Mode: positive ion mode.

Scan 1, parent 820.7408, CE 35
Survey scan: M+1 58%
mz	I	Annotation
95.0855	193	C7H11+
97.1012	52	C7H13+
109.1012	117	C8H13+
121.1012	81	C9H13+
123.1169	59	C9H15+
135.1169	75	C10H15+
137.1326	45	C10H17+
521.4578	777	C33H61O4+
523.4735	569	C33H63O4+
547.4734	999	C35H63O4+
549.4890	689	C35H65O4+
575.5047	661	C37H67O4+
577.5198	194	C37H69O4+
603.5358	135	C39H71O4+
Annotation: triacylglycerol; TG 48:2; C51H94O6; [M+NH4]+. Sum composition; the individual chains are not resolved. RT = 12.0 min

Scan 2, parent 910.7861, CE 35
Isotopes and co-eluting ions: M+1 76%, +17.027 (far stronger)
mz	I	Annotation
93.0699	159	C7H9+
95.0855	263	C7H11+
109.1012	143	C8H13+
119.0854	149	C9H11+
121.1012	163	C9H13+
561.4886	149	C36H65O4+
563.5045	645	C36H67O4+
589.5198	999	C38H69O4+
611.5049	520	C40H67O4+
613.5197	312	C40H69O4+
625.5196	387	C41H69O4+
637.5198	222	C42H69O4+
651.5355	308	C43H71O4+
893.7582	161	C58H101O6+ (loss of NH3)
Annotation: [M+NH4]+ of TG 55:6, C58H100O6 (rule-based lipid annotation). RT = 12.1 min

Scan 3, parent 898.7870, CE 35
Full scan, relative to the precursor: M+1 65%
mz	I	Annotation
93.0698	49	C7H9+
95.0854	120	C7H11+
107.0855	43	C8H11+
109.1011	68	C8H13+
121.1011	54	C9H13+
123.1168	38
135.1168	46	C10H15+
263.2372	55	C18H31O+
265.2529	41	C18H33O+
337.2742	37
599.5045	690	C39H67O4+
601.5204	999	C39H69O4+
603.5353	99	C39H71O4+
881.7603	67	C57H101O6+ (loss of NH3)
Annotation: Lipid: TG 54:5 (C57H100O6, [M+NH4]+). RT = 12.1 min

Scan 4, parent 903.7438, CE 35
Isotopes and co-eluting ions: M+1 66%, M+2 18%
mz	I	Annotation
95.0854	11	C7H11+
109.1012	5	C8H13+
121.1013	7	C9H13+
599.5034	12
601.5191	19
603.5234	9
604.5260	7
621.4871	25
623.5018	23
625.5156	6	C39H70NaO4+
903.7425	999	C57H100NaO6+ (precursor)
Annotation: Ion C57H100NaO6+, likely [M+Na]+ of C57H100O6; structure open. Class: Glycerolipids. RT = 12.1 min

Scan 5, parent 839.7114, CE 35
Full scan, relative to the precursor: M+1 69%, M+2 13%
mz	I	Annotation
95.0854	9	C7H11+
535.4723	11	C34H63O4+
549.4862	9
557.4539	18	C34H62NaO4+
563.5013	10	C34H68NaO4+
571.4705	5
575.5048	7	C37H67O4+
583.4719	12	C36H64NaO4+
585.4860	11
597.4865	15	C37H66NaO4+
839.7106	999	C52H96NaO6+ (precursor)
Annotation: Ion C52H96NaO6+, likely [M+Na]+ of C52H96O6; structure open. Class: Glycerolipids. RT = 12.2 min

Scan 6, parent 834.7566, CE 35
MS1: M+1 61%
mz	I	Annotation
95.0856	246	C7H11+
97.1012	90	C7H13+
109.1012	123	C8H13+
121.1012	116	C9H13+
135.1169	111	C10H15+
535.4736	999	C34H63O4+
537.4891	144	C34H65O4+
549.4892	398	C35H65O4+
561.4891	435	C36H65O4+
563.5045	757	C36H67O4+
575.5048	636	C37H67O4+
577.5206	78	C37H69O4+
589.5205	186	C38H69O4+
603.5358	78	C39H71O4+
Annotation: Level 3: TG 49:2 | C52H96O6 | [M+NH4]+. RT = 12.2 min

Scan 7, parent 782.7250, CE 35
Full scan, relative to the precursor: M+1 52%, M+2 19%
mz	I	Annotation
85.1012	53	C6H13+
95.0855	134	C7H11+
109.1012	82	C8H13+
123.1169	49	C9H15+
211.2059	37
225.2217	23
239.2375	33
481.4264	34
495.4422	123	C31H59O4+
509.4579	999	C32H61O4+
523.4734	695	C33H63O4+
537.4890	681	C34H65O4+
551.5038	84	C35H67O4+
565.5203	81	C36H69O4+
Annotation: Lipid: TG 45:0 (C48H92O6, [M+NH4]+). RT = 12.2 min

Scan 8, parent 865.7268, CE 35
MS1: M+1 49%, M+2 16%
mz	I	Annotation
95.0855	10	C7H11+
133.0861	6
561.4885	18	C36H65O4+
563.5039	14	C36H67O4+
575.5049	9	C37H67O4+
583.4712	21
585.4885	12	C38H65O4+
589.5206	8	C38H69O4+
597.4872	17
601.5209	8	C39H69O4+
609.4865	6	C38H66NaO4+
611.5017	5
623.5016	13	C39H68NaO4+
865.7264	999	C54H98NaO6+ (precursor)
Annotation: Ion C54H98NaO6+, likely [M+Na]+ of C54H98O6; structure open. Class: Glycerolipids. RT = 12.2 min

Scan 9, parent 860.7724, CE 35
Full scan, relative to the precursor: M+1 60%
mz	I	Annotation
95.0856	81	C7H11+
109.1012	59	C8H13+
121.1013	39
135.1169	34
263.2375	50	C18H31O+
561.4888	999	C36H65O4+
563.5042	916	C36H67O4+
573.4887	70	C37H65O4+
575.5044	476	C37H67O4+
587.5045	305	C38H67O4+
589.5200	265	C38H69O4+
601.5203	614	C39H69O4+
603.5358	44	C39H71O4+
843.7450	32
Annotation: [M+NH4]+ of TG 51:3, C54H98O6 (rule-based lipid annotation). Only the total of carbons and double bonds is known. RT = 12.2 min

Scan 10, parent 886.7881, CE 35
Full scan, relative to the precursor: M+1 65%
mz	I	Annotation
93.0698	52	C7H9+
95.0854	131	C7H11+
97.1011	41	C7H13+
109.1011	76	C8H13+
121.1012	91	C9H13+
135.1168	82	C10H15+
149.1325	39
263.2372	49	C18H31O+
265.2528	51	C18H33O+
587.5044	999	C38H67O4+
589.5199	957	C38H69O4+
599.5046	91	C39H67O4+
601.5202	894	C39H69O4+
869.7604	65	C56H101O6+ (loss of NH3)
Annotation: Level 3: TG 53:4 | C56H100O6 | [M+NH4]+. RT = 12.2 min

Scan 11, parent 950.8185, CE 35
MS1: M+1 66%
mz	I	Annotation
95.0857	102	C7H11+
109.1014	63	C8H13+
121.1014	87	C9H13+
131.0858	60	C10H11+
135.1172	60	C10H15+
265.2536	59	C18H33O+
295.2424	56	C22H31+
313.2533	134	C22H33O+
339.2905	116	C21H39O3+
601.5195	135	C39H69O4+
603.5353	596	C39H71O4+
651.5358	999	C43H71O4+
653.5512	109	C43H73O4+
933.7903	83	C61H105O6+ (loss of NH3)
Annotation: Lipid: TG 58:7 (C61H104O6, [M+NH4]+). RT = 12.3 min

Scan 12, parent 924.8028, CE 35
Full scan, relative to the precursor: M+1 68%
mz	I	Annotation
95.0855	144	C7H11+
105.0699	80	C8H9+
109.1012	109	C8H13+
119.0856	86	C9H11+
121.1012	103	C9H13+
203.1797	149	C15H23+
265.2534	90	C18H33O+
269.2268	97	C20H29+
287.2377	119	C20H31O+
339.2905	291	C21H39O3+
577.5197	201	C37H69O4+
603.5358	999	C39H71O4+
625.5203	565	C41H69O4+
651.5369	150	C43H71O4+
Annotation: Level 3: TG 56:6 | C59H102O6 | [M+NH4]+. Only the total of carbons and double bonds is known. RT = 12.3 min

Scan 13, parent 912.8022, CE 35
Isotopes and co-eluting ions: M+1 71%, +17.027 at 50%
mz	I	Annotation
93.0698	76	C7H9+
95.0854	188	C7H11+
109.1012	123	C8H13+
121.1011	115	C9H13+
135.1167	85	C10H15+
589.5203	252	C38H69O4+
599.5045	521	C39H67O4+
601.5202	254	C39H69O4+
603.5361	121	C39H71O4+
613.5206	631	C40H69O4+
615.5358	999	C40H71O4+
617.5514	136	C40H73O4+
627.5361	213	C41H71O4+
895.7770	135	C58H103O6+ (loss of NH3)
Annotation: Level 3: TG 55:5 | C58H102O6 | [M+NH4]+. RT = 12.3 min

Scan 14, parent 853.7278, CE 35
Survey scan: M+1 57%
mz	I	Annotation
94.8568	11
94.8608	18
95.0854	12	C7H11+
549.4889	28	C35H65O4+
551.4955	8
552.4991	15
553.5004	14	C38H65O2+
571.4705	35
575.5048	17	C37H67O4+
577.5185	13
580.5261	9
597.4872	20	C37H66NaO4+
599.5034	13
853.7267	999	C53H98NaO6+ (precursor)
Annotation: Ion C53H98NaO6+, likely [M+Na]+ of C53H98O6; structure open. Class: Glycerolipids. RT = 12.4 min

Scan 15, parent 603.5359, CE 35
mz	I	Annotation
81.0698	126	C6H9+
83.0855	85	C6H11+
93.0700	41	C7H9+
95.0855	119	C7H11+
97.1013	67	C7H13+
109.1013	67	C8H13+
121.1014	64	C9H13+
135.1169	61	C10H15+
149.1324	33	C11H17+
265.2527	71	C18H33O+
416.4996	30
453.8935	32
594.0773	30
603.5350	999	C39H71O4+ (precursor)
Annotation: Ion C39H71O4+, likely [M+H-H2O]+ of C39H72O5; structure open. RT = 12.4 min

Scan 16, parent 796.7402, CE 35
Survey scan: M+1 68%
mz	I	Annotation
95.0854	72	C7H11+
97.1011	22
109.1010	43	C8H13+
123.1167	28
211.2055	18
239.2370	25
495.4422	42	C31H59O4+
496.4458	57
523.4734	522	C33H63O4+
524.4767	999
551.5045	199	C35H67O4+
552.5079	478
579.5355	15
580.5391	46
Annotation: Lipid: TG 46:0 (C49H94O6, [M+NH4]+). Only the total of carbons and double bonds is known. RT = 12.4 min

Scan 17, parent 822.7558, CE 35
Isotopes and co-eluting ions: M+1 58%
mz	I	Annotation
95.0855	99	C7H11+
97.1012	33
109.1012	64	C8H13+
121.1012	23
123.1168	21
135.1169	28
211.2060	24
239.2371	34
265.2528	37
521.4568	35
523.4733	596	C33H63O4+
549.4888	999	C35H65O4+
551.5044	182	C35H67O4+
577.5197	476	C37H69O4+
Annotation: triacylglycerol; TG 48:1; C51H96O6; [M+NH4]+. RT = 12.4 min

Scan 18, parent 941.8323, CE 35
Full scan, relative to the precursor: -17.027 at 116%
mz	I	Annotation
95.0856	281	C7H11+
97.1008	87	C7H13+
109.1012	145	C8H13+
110.9273	132
111.0919	336	C6H11N2+
115.0278	97
173.2260	175
194.0352	168
237.7984	171
553.6259	199
575.5057	999	C37H67O4+
577.5196	630	C37H69O4+
601.5210	724	C39H69O4+
895.7065	295
Annotation: The ion is C59H109N2O6+. This ion alone may not settle the call. RT = 12.5 min

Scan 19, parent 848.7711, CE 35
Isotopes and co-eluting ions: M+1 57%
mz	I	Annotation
95.0854	143	C7H11+
97.1011	41	C7H13+
109.1011	87	C8H13+
121.1012	50	C9H13+
123.1168	45	C9H15+
135.1168	39
239.2369	45	C16H31O+
313.2742	37
547.4726	51	C35H63O4+
549.4889	489	C35H65O4+
551.5045	417	C35H67O4+
575.5045	999	C37H67O4+
577.5200	354	C37H69O4+
603.5357	88	C39H71O4+
Annotation: Lipid: TG 50:2 (C53H98O6, [M+NH4]+). RT = 12.5 min

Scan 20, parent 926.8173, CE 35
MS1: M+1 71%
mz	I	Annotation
95.0854	91	C7H11+
109.1012	49	C8H13+
121.1011	67	C9H13+
135.1169	55	C10H15+
265.2526	51	C18H33O+
271.2423	44	C20H31+
289.2531	97	C20H33O+
339.2899	55	C21H39O3+
599.5054	78	C39H67O4+
601.5206	129	C39H69O4+
603.5360	574	C39H71O4+
627.5361	999	C41H71O4+
629.5521	216	C41H73O4+
909.7918	70	C59H105O6+ (loss of NH3)
Annotation: Level 3: TG 56:5 | C59H104O6 | [M+NH4]+. RT = 12.6 min

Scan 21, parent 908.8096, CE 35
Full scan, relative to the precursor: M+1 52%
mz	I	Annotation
93.0699	57	C7H9+
95.0854	42	C7H11+
105.0699	47	C8H9+
109.1010	55	C8H13+
121.1010	55	C9H13+
133.0863	67
144.8976	45
159.1102	48
313.2519	92	C22H33O+
372.0633	59
561.5247	999	C37H69O3+
587.5425	81
611.5405	437	C41H71O3+
649.5200	219
Annotation: Ion C59H106NO5+, likely [M+NH4]+ of C59H102O5; structure open. RT = 12.6 min

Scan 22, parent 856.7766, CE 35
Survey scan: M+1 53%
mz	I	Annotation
93.0698	31
95.0854	78	C7H11+
109.1012	26
121.1013	22
133.1015	22
137.1328	25
240.2691	44	C16H34N+
263.2378	33
535.5081	21
573.4886	284	C37H65O4+
575.5006	23
599.5045	999	C39H67O4+
601.5191	48	C39H69O4+
839.7473	24
Annotation: Ion C55H102NO5+, likely [M+NH4]+ of C55H98O5; structure open. Class: Glycerolipids. RT = 12.6 min

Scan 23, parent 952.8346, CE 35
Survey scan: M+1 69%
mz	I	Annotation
95.0855	99	C7H11+
105.0699	49	C8H9+
109.1012	50	C8H13+
119.0855	43	C9H11+
121.1012	73	C9H13+
135.1169	68	C10H15+
203.1797	41	C15H23+
265.2530	70	C18H33O+
297.2582	71	C22H33+
315.2688	137	C22H35O+
339.2904	105	C21H39O3+
603.5358	746	C39H71O4+
653.5517	999	C43H73O4+
935.8073	76	C61H107O6+ (loss of NH3)
Annotation: triacylglycerol; TG 58:6; C61H106O6; [M+NH4]+. RT = 12.6 min

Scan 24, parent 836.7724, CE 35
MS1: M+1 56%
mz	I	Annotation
95.0855	113	C7H11+
97.1012	45	C7H13+
109.1012	74	C8H13+
123.1169	35
135.1170	36
265.2531	36
535.4733	27
537.4891	802	C34H65O4+
549.4891	174	C35H65O4+
551.5048	98	C35H67O4+
563.5045	999	C36H67O4+
565.5200	72	C36H69O4+
577.5201	659	C37H69O4+
591.5359	102	C38H71O4+
Annotation: Level 3: TG 49:1 | C52H98O6 | [M+NH4]+. Sum composition; the individual chains are not resolved. RT = 12.6 min

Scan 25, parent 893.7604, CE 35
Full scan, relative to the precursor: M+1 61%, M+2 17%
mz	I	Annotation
95.0855	8	C7H11+
121.1012	6	C9H13+
135.1171	6	C10H15+
589.5197	27	C38H69O4+
591.5325	5	C36H72NaO4+
593.5316	6	C41H69O2+
603.5350	8
611.5024	45
613.5184	6
623.5022	8	C39H68NaO4+
625.5175	16
893.7581	999	C56H102NaO6+ (precursor)
Annotation: Ion C56H102NaO6+, likely [M+Na]+ of C56H102O6; structure open. Class: Glycerolipids. RT = 12.6 min

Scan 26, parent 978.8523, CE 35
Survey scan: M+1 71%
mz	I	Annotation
116.1069	237
122.0812	261
267.0576	203
351.0414	215
601.5233	373	C42H67NO+•
603.5367	639	C39H71O4+
629.5525	482	C41H73O4+
651.5426	208	C39H73NO6+•
653.5532	411	C43H73O4+
679.5687	999	C45H75O4+
842.7319	251
893.7549	613
930.5287	189
961.8247	219	C63H109O6+ (loss of NH3)
Annotation: The ion is C63H112NO6+. Class: Glycerolipids. RT = 12.7 min

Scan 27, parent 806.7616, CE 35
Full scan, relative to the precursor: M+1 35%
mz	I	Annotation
95.0854	82	C7H11+
97.1011	152	C7H13+
109.1011	58	C8H13+
111.1168	80	C8H15+
121.1013	34
507.4781	712	C33H63O3+
509.4928	34
521.4575	411	C33H61O4+
533.4933	178	C35H65O3+
535.5095	999	C35H67O3+
547.4728	128
561.5247	680	C37H69O3+
563.5401	328	C37H71O3+
589.5568	401	C39H73O3+
Annotation: Best ion formula, uncertain: C51H100NO5+. RT = 12.7 min

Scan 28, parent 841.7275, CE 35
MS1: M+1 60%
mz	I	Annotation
95.0855	12	C7H11+
109.1011	7	C8H13+
537.4887	18	C34H65O4+
559.4710	18
560.1688	5
563.5050	22	C36H67O4+
577.5193	15	C37H69O4+
585.4863	26	C36H66NaO4+
599.5016	20	C37H68NaO4+
841.7266	999	C52H98NaO6+ (precursor)
Annotation: Ion C52H98NaO6+, likely [M+Na]+ of C52H98O6; structure open. Class: Glycerolipids. RT = 12.7 min

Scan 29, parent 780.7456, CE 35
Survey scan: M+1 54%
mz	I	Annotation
85.1011	131	C6H13+
95.0854	78	C7H11+
97.1011	127	C7H13+
111.1167	62	C8H15+
481.4631	754	C31H61O3+
493.4274	49
495.4427	252	C31H59O4+
507.4785	735	C33H63O3+
509.4939	572	C33H65O3+
521.4574	309
535.4637	51
535.5097	999	C35H67O3+
537.5258	148	C35H69O3+
563.5405	822	C37H71O3+
Annotation: Ion C49H98NO5+, likely [M+NH4]+ of C49H94O5; structure open. Class: Glycerolipids. RT = 12.7 min

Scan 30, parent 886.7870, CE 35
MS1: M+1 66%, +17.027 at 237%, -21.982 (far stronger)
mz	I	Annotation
93.0698	54	C7H9+
95.0854	163	C7H11+
97.1012	45	C7H13+
109.1011	87	C8H13+
121.1012	61	C9H13+
135.1169	75	C10H15+
263.2372	57	C18H31O+
264.2689	325	C18H34N+
587.5044	868	C38H67O4+
589.5201	999	C38H69O4+
599.5040	116	C39H67O4+
601.5201	682	C39H69O4+
612.6088	95	C42H78NO+
868.8486	100
Annotation: The ion is C56H104NO6+. Class: Glycerolipids. RT = 12.7 min

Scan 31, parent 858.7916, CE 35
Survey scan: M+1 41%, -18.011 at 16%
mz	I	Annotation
95.0854	88	C7H11+
97.1011	123	C7H13+
109.1012	64	C8H13+
111.1168	51	C8H15+
123.1169	50	C9H15+
133.0858	90
177.1126	52
559.5098	89	C37H67O3+
561.5248	960	C37H69O3+
573.4885	309	C37H65O4+
575.5024	46	C37H67O4+
587.5408	999	C39H71O3+
601.5114	46
841.7638	63	C55H101O5+ (loss of NH3)
Annotation: Best ion formula, uncertain: C55H104NO5+. RT = 12.7 min

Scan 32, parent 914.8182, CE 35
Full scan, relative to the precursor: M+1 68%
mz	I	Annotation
95.0855	150	C7H11+
97.1011	47	C7H13+
107.0855	45	C8H11+
109.1011	94	C8H13+
121.1012	78	C9H13+
135.1168	67	C10H15+
263.2370	53	C18H31O+
265.2527	49	C18H33O+
601.5206	875	C39H69O4+
603.5363	112	C39H71O4+
615.5359	999	C40H71O4+
617.5516	752	C40H73O4+
629.5517	60	C41H73O4+
897.7943	54	C58H105O6+ (loss of NH3)
Annotation: Lipid: TG 55:4 (C58H104O6, [M+NH4]+). RT = 12.7 min

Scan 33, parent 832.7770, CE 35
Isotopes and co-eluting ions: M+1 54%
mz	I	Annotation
89.0596	50
95.0854	92	C7H11+
97.1011	125	C7H13+
109.1011	49	C8H13+
111.1168	61	C8H15+
133.0859	68
533.4941	188	C35H65O3+
535.5096	999	C35H67O3+
547.4735	307	C35H63O4+
559.5089	40	C37H67O3+
561.5248	826	C37H69O3+
573.4883	132
587.5411	543	C39H71O3+
589.5565	184	C39H73O3+
Annotation: Best ion formula, uncertain: C53H102NO5+. RT = 12.7 min

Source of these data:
Organism or sample type: Homo sapiens
Mass spectrometer: Obitrap ID-X Tribrid
This injection: material: tibial bone; method: reversed-phase C18, positive ESI, lipidomics; time: 2-10 days (fresh, pre-placement); decomposition stage: Fresh; clinical group: deceased body donor
Data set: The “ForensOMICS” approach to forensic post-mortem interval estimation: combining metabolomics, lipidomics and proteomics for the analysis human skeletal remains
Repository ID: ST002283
